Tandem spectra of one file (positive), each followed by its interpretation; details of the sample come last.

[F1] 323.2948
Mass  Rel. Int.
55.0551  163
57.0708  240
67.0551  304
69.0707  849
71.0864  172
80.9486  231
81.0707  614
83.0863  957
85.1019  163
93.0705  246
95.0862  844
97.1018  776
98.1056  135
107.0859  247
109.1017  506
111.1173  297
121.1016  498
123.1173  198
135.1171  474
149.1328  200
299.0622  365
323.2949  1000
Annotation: Ion formula C21H39O2+; adduct and structure open. Possibly formed in the source. (p = 1.00). Retention 575 s.

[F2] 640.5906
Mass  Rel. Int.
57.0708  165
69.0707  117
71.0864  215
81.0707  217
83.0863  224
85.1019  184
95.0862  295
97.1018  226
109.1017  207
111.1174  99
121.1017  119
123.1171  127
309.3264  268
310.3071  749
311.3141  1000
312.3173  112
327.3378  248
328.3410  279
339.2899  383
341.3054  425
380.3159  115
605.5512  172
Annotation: DG 18:0_18:1, C39H74O5, [M+NH4]+; diacylglycerol by its class-specific fragments. Chain lengths come from the fragments; sn-positions and double-bond positions are open. Retention 558 s.

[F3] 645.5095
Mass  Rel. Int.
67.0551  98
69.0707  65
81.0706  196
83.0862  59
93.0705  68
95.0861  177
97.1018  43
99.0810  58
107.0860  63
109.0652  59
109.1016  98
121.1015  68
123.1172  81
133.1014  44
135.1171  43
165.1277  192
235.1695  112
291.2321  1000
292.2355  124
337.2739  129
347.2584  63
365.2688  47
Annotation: C40H69O6+; most likely C40H68O6 as [M+H]+. No structure assigned. (p = 0.97). Retention 484 s.

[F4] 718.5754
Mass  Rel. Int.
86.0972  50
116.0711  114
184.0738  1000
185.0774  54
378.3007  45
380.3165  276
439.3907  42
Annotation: Level 3: PC O-32:1 | C40H80NO7P | [M+H]+. Only the total of carbons and double bonds is known. Retention 488 s.

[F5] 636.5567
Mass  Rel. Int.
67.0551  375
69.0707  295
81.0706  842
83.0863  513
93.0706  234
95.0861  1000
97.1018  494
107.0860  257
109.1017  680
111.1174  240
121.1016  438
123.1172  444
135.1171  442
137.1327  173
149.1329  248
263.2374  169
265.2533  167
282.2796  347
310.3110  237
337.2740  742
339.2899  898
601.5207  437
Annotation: Ion formula C39H74NO5+; adduct and structure open. Class: Glycerolipids. (p = 1.00). Retention 513 s.

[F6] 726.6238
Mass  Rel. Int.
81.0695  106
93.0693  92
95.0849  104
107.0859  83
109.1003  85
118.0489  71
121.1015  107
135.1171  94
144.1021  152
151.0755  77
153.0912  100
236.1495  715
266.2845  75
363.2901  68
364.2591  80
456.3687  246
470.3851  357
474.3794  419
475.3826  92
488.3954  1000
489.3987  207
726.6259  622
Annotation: [M+H]+ of DGTS 33:0, C43H83NO7 (rule-based lipid annotation). Retention 510 s.

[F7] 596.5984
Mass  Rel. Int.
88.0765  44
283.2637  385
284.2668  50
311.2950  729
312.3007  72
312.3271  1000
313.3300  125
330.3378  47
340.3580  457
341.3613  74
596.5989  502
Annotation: Ion formula C38H78NO3+; adduct and structure open. Class: Fatty Acyls. (p = 1.00). Retention 529 s.

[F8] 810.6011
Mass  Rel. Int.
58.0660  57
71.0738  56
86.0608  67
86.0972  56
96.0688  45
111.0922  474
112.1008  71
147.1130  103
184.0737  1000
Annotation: PC 38:4, C46H84NO8P, [M+H]+; phosphatidylcholine by its class-specific fragments. Retention 490 s.

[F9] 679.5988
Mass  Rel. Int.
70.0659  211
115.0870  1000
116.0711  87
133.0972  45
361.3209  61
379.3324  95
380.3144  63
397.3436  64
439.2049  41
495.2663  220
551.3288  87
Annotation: C41H79N2O5+; most likely C41H78N2O5 as [M+H]+. No structure assigned. (p = 0.95). Retention 502 s.
Ranked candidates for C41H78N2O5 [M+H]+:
- CCCCCCCCC=CCCCCCCCC(=O)OC(CCCCCCCCCCCCCCC)CC(=O)NC(CCCN)C(=O)O (in silico) (0.13)
- CCCCCCCCC=CCCCCCCCC(=O)OC(CCCCCCCCC)CCCCCCCC(=O)NC(CCCN)C(=O)O (0.06)
- CCCCCCCCC=CCCCCCCCC(=O)OC(CCCCCC)CCCCCCCCCCC(=O)NC(CCCN)C(=O)O (in silico) (0.03)
- none of these (0.78)

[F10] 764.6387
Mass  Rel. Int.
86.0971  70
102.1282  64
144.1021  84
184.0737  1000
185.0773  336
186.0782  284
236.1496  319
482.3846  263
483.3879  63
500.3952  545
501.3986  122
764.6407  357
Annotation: Level 3: DGTS 36:2 | C46H85NO7 | [M+H]+. Retention 497 s.

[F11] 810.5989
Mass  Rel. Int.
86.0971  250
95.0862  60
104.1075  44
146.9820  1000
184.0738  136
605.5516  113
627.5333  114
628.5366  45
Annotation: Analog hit: PC 34:1 | [M+Na]+ | delta +28.0313 | +C2H4. 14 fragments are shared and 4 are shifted. That gives C44H86NO8P ([M+Na]+). Reads as C2H4 more (chain two carbons longer, or two methyls). The link is tentative. Retention 517 s.

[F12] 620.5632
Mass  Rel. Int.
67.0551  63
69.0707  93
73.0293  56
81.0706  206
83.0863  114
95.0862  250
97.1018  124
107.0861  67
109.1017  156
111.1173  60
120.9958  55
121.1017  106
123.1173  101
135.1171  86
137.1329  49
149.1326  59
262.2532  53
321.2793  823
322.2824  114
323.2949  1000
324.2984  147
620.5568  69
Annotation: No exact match. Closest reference: DG 36:3 ([M+NH4]+ 636.5562), shifted by -15.9949 (-O). 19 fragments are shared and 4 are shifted. That gives C39H70O4 ([M+NH4]+). The formula is firmer than the structure. Retention 551 s.

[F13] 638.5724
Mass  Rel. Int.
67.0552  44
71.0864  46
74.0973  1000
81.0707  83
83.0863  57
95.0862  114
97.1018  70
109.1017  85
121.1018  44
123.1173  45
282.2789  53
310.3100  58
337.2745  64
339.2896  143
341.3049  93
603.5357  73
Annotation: Ion formula C39H76NO5+; adduct and structure open. Class: Glycerolipids. (p = 1.00). Retention 536 s.

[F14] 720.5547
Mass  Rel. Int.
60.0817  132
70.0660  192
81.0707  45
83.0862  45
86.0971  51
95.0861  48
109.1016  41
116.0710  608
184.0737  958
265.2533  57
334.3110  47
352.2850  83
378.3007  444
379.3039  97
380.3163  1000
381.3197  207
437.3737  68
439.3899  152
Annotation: Lipid: PC 31:0 (C39H78NO8P, [M+H]+). Retention 483 s.

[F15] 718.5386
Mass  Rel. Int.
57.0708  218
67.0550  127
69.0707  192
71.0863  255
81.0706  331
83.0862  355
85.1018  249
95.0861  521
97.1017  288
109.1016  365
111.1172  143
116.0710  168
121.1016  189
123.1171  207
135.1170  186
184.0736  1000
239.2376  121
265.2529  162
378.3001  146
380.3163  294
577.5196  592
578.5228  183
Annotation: Ion formula C39H77NO8P+; adduct and structure open. Class: Glycerophospholipids. (p = 1.00). Retention 502 s.

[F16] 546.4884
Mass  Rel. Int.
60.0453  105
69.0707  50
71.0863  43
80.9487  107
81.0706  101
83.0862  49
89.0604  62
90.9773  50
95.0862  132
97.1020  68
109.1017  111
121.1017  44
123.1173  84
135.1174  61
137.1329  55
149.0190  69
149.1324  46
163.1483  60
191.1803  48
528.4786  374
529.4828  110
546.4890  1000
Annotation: Ion formula probably C35H64NO3+. (p = 0.80). Retention 563 s.

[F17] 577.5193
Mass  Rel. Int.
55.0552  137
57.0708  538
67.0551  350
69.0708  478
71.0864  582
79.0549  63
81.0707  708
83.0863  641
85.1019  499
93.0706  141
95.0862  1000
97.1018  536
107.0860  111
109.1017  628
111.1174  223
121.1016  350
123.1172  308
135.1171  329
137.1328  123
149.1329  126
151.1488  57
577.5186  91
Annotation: Ion formula probably C37H69O4+. Retention 535 s.

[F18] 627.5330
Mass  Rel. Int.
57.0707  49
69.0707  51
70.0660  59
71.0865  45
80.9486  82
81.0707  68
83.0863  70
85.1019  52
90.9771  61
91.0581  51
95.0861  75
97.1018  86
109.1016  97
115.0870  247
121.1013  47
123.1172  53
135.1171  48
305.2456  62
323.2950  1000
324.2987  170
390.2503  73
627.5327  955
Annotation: C39H72NaO4+; most likely C39H72O4 as [M+Na]+. No structure assigned. Class: Fatty Acyls. (p = 0.88). Retention 573 s.
Ranked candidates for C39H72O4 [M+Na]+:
- 2-[(Z)-octadec-9-enoyl]oxypropyl (Z)-octadec-9-enoate, CCCCCCCCC=CCCCCCCCC(=O)OCC(C)OC(=O)CCCCCCCC=CCCCCCCCC (0.30)
- 3-[(Z)-octadec-9-enoyl]oxypropyl (Z)-octadec-9-enoate, CCCCCCCCC=CCCCCCCCC(=O)OCCCOC(=O)CCCCCCCC=CCCCCCCCC (0.19)
- none of these (0.51)

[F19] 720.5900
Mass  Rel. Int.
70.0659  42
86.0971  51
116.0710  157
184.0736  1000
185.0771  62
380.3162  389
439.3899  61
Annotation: ether phosphatidylcholine; PC O-32:0; C40H82NO7P; [M+H]+. Retention 509 s.

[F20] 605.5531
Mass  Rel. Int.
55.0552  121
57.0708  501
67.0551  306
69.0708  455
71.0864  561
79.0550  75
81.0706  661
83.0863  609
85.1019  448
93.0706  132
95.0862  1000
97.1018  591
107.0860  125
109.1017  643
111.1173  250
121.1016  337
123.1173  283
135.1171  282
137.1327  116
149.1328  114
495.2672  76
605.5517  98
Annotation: Ion formula C39H73O4+; adduct and structure open. Class: Glycerolipids. (p = 1.00). Retention 557 s.

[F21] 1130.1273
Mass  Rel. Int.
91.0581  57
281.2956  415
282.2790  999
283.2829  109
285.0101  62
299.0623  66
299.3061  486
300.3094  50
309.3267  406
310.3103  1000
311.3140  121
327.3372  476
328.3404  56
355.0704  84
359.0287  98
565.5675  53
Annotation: Ion formula C72H145N4O4+; adduct and structure open. (p = 0.91). Retention 534 s.
Ranked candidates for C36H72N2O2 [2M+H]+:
- N-[2-(hexadecanoylamino)ethyl]octadecanamide, CCCCCCCCCCCCCCCCCC(=O)NCCNC(=O)CCCCCCCCCCCCCCC (0.30)
- none of these (0.70)

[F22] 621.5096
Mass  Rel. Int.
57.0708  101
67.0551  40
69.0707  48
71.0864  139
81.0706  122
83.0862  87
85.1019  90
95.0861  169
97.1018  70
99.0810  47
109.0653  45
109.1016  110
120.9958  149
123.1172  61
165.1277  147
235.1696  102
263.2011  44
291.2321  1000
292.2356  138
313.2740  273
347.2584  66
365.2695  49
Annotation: C38H69O6+; most likely C38H68O6 as [M+H]+. No structure assigned. (p = 0.98). Retention 505 s.

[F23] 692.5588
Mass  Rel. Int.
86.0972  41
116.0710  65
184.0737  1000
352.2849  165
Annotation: Level 3: PC O-30:0 | C38H78NO7P | [M+H]+. Retention 491 s.

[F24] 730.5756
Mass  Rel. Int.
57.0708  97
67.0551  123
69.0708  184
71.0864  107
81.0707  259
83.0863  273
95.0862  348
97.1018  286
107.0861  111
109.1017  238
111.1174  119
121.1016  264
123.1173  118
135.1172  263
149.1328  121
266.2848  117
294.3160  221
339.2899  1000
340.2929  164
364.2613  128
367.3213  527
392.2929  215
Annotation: Ion formula C41H81NO7P+; adduct and structure open. (p = 1.00). Retention 536 s.

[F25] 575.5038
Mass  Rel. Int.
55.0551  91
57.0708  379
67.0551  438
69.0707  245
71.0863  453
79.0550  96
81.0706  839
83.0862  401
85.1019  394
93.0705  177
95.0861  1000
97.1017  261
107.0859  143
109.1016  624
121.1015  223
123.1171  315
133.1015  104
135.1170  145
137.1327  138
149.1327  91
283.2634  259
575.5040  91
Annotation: C37H67O4+; most likely C37H68O5 as [M+H-H2O]+. No structure assigned. Class: Glycerolipids. (p = 0.95). Retention 517 s.

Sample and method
Source: Mus musculus
Acquired on: Q Exactive Plus
Material: cells
Strain: Neuro-2a
Treatment: imidacloprid
Study: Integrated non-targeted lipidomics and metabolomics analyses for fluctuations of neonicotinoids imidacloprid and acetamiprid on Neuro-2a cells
